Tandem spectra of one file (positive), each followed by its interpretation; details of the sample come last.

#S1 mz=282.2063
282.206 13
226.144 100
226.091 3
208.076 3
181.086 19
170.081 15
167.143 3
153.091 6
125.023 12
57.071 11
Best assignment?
C16H28NO3+; most likely C16H27NO3 as [M+H]+. No structure assigned. RT = 8.4 min.
Peaks:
m/z 282.206 C16H28NO3+ (precursor)
m/z 226.144 C12H20NO3+ loss of C4H8
m/z 181.086 C10H13O3+ loss of C6H15N
m/z 170.081 C8H12NO3+ loss of C8H16
m/z 153.091 C9H13O2+ loss of C7H15NO
m/z 125.023 C6H5O3+ loss of C10H23N
m/z 57.071 C4H9+

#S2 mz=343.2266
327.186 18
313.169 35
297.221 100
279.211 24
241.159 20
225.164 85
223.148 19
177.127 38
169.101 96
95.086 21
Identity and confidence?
Composition C22H31O3+; not identified further. RT = 8.3 min.
Peaks:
m/z 297.221 C21H29O+ loss of CH2O2
m/z 279.211 C21H27+ loss of CH2O2 + H2O
m/z 241.159 C17H21O+ loss of C5H10O2
m/z 225.164 C17H21+ loss of C5H10O3
m/z 223.148 C17H19+ loss of C5H12O3
m/z 177.127 C12H17O+ loss of C10H14O2
m/z 169.101 C13H13+ loss of C9H18O3
m/z 95.086 C7H11+

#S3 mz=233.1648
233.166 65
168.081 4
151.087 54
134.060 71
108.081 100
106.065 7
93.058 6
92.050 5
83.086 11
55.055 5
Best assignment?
C14H21N2O+; most likely C14H20N2O as [M+H]+. No structure assigned. RT = 8.3 min.
Peaks:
m/z 233.166 C14H21N2O+ (precursor)
m/z 151.087 C8H11N2O+ loss of C6H10
m/z 134.060 C8H8NO+ loss of C6H13N
m/z 108.081 C7H10N+ loss of C7H11NO
m/z 106.065 C7H8N+ loss of C7H13NO
m/z 92.050 C6H6N+ loss of C8H15NO
m/z 83.086 C6H11+ loss of C8H10N2O
m/z 55.055 C4H7+ loss of C10H14N2O

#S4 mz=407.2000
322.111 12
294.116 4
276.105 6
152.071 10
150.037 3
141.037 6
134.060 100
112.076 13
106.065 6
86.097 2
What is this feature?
Ion formula probably C21H31N2O4S+. RT = 8.4 min.
Peaks:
m/z 322.111 C16H20NO4S+ loss of C5H11N
m/z 294.116 C15H20NO3S+ loss of C6H11NO
m/z 276.105 C15H18NO2S+ loss of C6H13NO2
m/z 152.071 C8H10NO2+
m/z 141.037 C7H9OS+
m/z 134.060 C8H8NO+
m/z 112.076 C6H10NO+
m/z 106.065 C7H8N+

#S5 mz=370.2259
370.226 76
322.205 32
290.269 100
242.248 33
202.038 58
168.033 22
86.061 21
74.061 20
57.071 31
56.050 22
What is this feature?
C16H36NO6S+; most likely C16H35NO6S as [M+H]+. No structure assigned. RT = 8.4 min.
Peaks:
m/z 370.226 C16H36NO6S+ (precursor)
m/z 290.269 C16H36NO3+ loss of SO3
m/z 242.248 C15H32NO+ loss of CH4O5S
m/z 202.038 C4H12NO6S+ loss of C12H24
m/z 168.033 C4H10NO4S+
m/z 86.061 C4H8NO+
m/z 74.061 C3H8NO+
m/z 57.071 C4H9+
m/z 56.050 C3H6N+
Candidates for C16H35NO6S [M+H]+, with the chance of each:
0.22 CCCCCCCCCCCC[N+]([O-])(CCO)CCOS(=O)(=O)O (in silico)
0.78 not listed

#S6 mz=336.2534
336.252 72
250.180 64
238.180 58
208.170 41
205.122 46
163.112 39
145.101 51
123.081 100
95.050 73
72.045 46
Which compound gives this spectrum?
Composition C20H34NO3+; not identified further. RT = 8.4 min.
Peaks:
m/z 336.252 C20H34NO3+ (precursor)
m/z 250.180 C15H24NO2+ loss of C5H10O
m/z 238.180 C14H24NO2+ loss of C6H10O
m/z 208.170 C13H22NO+ loss of C7H12O2
m/z 205.122 C13H17O2+ loss of C7H17NO
m/z 163.112 C11H15O+ loss of C9H19NO2
m/z 145.101 C11H13+ loss of C9H21NO3
m/z 123.081 C8H11O+
m/z 95.050 C6H7O+
m/z 72.045 C3H6NO+

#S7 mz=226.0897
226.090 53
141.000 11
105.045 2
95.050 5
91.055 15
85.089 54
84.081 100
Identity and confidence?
Composition C11H16NO2S+; not identified further. RT = 8.4 min.
Peaks:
m/z 226.090 C11H16NO2S+ (precursor)
m/z 141.000 C6H5O2S+ loss of C5H11N
m/z 95.050 C6H7O+ loss of C5H9NOS
m/z 91.055 C7H7+ loss of C4H9NO2S
m/z 84.081 C5H10N+ loss of C6H6O2S

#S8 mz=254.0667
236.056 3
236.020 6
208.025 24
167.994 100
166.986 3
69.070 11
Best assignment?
C12H16NOS2+; most likely C12H15NOS2 as [M+H]+. No structure assigned. RT = 8.3 min.
Peaks:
m/z 208.025 C10H10NS2+ loss of C2H6O
m/z 167.994 C7H6NS2+ loss of C5H10O
m/z 69.070 C5H9+ loss of C7H7NOS2
Candidates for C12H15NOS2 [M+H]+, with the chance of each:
0.14 4-(1,3-benzothiazol-2-ylsulfanyl)-2-methylbutan-2-ol, CC(C)(O)CCSc1nc2ccccc2s1
0.86 not listed

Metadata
Acquired on: Q Exactive HF
Preparation in this study: Culture supernatant extracted by solid phase extraction (PPL); untargeted LC-MS/MS on Q Exactive HF.
Study design: Exo-metabolomics of culture supernatant from iron oxidizing bacteria, compared with medium blanks. Supernatants were solid phase extracted and analysed by untargeted LC-MS/MS.
Material: culture supernatant
Extract: solid phase extraction (PPL)
Data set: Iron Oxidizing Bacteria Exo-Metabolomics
